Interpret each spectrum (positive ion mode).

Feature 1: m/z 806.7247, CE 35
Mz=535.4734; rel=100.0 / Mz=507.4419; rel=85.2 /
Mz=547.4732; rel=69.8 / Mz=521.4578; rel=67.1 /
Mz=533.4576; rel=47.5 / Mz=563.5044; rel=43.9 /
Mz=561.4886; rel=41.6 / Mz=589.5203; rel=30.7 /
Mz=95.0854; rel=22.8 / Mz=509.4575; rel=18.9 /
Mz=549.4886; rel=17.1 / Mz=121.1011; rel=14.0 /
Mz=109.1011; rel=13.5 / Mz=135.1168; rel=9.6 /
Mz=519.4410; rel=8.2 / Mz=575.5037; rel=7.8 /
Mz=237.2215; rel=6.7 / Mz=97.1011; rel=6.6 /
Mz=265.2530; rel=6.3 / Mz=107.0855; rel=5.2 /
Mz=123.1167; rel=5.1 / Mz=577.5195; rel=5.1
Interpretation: [M+NH4]+ of TG 47:2, C50H92O6 (rule-based lipid annotation). Only the total of carbons and double bonds is known. Retention time: 704 s.
Peaks:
  95.0854 C7H11+
  97.1011 C7H13+
  107.0855 C8H11+
  109.1011 C8H13+
  121.1011 C9H13+
  123.1167 C9H15+
  135.1168 C10H15+
  237.2215 C16H29O+
  265.2530 C18H33O+
  507.4419 C32H59O4+
  509.4575 C32H61O4+
  519.4410 C33H59O4+
  521.4578 C33H61O4+
  533.4576 C34H61O4+
  535.4734 C34H63O4+
  547.4732 C35H63O4+
  549.4886 C35H65O4+
  561.4886 C36H65O4+
  563.5044 C36H67O4+
  575.5037 C37H67O4+
  577.5195 C37H69O4+
  589.5203 C38H69O4+

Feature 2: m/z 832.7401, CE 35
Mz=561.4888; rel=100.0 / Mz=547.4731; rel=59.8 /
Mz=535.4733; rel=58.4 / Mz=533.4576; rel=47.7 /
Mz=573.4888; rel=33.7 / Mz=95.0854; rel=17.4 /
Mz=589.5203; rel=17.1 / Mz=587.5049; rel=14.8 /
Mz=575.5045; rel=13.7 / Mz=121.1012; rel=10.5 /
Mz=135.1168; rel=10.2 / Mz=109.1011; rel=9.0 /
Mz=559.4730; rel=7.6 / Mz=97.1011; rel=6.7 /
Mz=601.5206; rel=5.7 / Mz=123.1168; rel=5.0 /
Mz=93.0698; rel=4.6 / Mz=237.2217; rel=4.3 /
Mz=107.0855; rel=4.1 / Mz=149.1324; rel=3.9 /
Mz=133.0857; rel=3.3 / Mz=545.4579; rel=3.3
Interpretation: [M+NH4]+ of TG 49:3, C52H94O6 (rule-based lipid annotation). Only the total of carbons and double bonds is known. Retention time: 704 s.
Peaks:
  93.0698 C7H9+
  95.0854 C7H11+
  97.1011 C7H13+
  107.0855 C8H11+
  109.1011 C8H13+
  121.1012 C9H13+
  123.1168 C9H15+
  135.1168 C10H15+
  237.2217 C16H29O+
  533.4576 C34H61O4+
  535.4733 C34H63O4+
  547.4731 C35H63O4+
  559.4730 C36H63O4+
  561.4888 C36H65O4+
  573.4888 C37H65O4+
  575.5045 C37H67O4+
  587.5049 C38H67O4+
  589.5203 C38H69O4+
  601.5206 C39H69O4+

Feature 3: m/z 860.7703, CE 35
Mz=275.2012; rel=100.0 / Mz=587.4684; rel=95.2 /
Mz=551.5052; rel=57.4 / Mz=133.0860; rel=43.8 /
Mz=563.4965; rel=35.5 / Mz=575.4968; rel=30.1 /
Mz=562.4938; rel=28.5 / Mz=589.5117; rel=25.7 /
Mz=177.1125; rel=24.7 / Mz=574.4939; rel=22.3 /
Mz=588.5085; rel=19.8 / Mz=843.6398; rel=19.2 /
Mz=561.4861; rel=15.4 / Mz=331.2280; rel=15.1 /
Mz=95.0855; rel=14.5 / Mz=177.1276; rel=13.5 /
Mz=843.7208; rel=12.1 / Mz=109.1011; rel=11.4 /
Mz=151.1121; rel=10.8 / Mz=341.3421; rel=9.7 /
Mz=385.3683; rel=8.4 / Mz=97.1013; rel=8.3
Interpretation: triacylglycerol; TG 51:3; C54H98O6; [M+NH4]+. Retention time: 706 s.
Peaks:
  95.0855 C7H11+
  97.1013 C7H13+
  109.1011 C8H13+
  151.1121 C10H15O+
  177.1276 C12H17O+
  275.2012 C18H27O2+
  331.2280 C21H31O3+
  341.3421 C22H45O2+
  385.3683 C24H49O3+
  551.5052 C35H67O4+
  561.4861 C36H65O4+
  562.4938 C36H66O4+•
  574.4939 C37H66O4+•

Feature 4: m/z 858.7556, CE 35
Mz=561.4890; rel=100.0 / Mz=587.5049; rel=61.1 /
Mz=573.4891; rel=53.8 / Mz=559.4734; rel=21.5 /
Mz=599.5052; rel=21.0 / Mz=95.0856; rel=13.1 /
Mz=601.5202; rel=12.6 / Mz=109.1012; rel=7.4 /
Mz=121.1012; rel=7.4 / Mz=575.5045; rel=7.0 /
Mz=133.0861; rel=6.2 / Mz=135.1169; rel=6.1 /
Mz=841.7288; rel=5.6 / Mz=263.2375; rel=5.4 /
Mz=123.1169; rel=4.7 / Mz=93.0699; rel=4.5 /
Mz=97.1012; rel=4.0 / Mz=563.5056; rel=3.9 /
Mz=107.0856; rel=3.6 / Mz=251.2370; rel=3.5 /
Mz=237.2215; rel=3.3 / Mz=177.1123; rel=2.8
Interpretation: Level 3: TG 51:4 | C54H96O6 | [M+NH4]+. Retention time: 707 s.
Peaks:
  93.0699 C7H9+
  95.0856 C7H11+
  109.1012 C8H13+
  121.1012 C9H13+
  123.1169 C9H15+
  135.1169 C10H15+
  263.2375 C18H31O+
  559.4734 C36H63O4+
  561.4890 C36H65O4+
  573.4891 C37H65O4+
  575.5045 C37H67O4+
  587.5049 C38H67O4+
  599.5052 C39H67O4+
  601.5202 C39H69O4+
  841.7288 C54H97O6+ (NH3 lost)

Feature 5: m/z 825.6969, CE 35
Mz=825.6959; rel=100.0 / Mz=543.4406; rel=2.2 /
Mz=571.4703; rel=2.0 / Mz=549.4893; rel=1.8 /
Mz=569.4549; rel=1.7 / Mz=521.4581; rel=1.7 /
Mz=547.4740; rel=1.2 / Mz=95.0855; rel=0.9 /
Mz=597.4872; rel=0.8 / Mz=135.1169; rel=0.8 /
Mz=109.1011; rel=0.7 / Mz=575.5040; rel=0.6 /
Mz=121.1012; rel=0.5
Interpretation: C51H94NaO6+; most likely C51H94O6 as [M+Na]+. No structure assigned. (p = 0.98). Retention time: 717 s.
Peaks:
  95.0855 C7H11+
  109.1011 C8H13+
  121.1012 C9H13+
  135.1169 C10H15+
  521.4581 C33H61O4+
  547.4740 C35H63O4+
  549.4893 C35H65O4+
  569.4549 C35H62NaO4+
  575.5040 C37H67O4+
  597.4872 C37H66NaO4+
  825.6959 precursor

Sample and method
Source: Homo sapiens
Acquired on: Obitrap ID-X Tribrid
Material: tibial bone
Clinical group: deceased body donor
Time: 2-10 days (fresh, pre-placement)
Decomposition stage: Fresh
Method: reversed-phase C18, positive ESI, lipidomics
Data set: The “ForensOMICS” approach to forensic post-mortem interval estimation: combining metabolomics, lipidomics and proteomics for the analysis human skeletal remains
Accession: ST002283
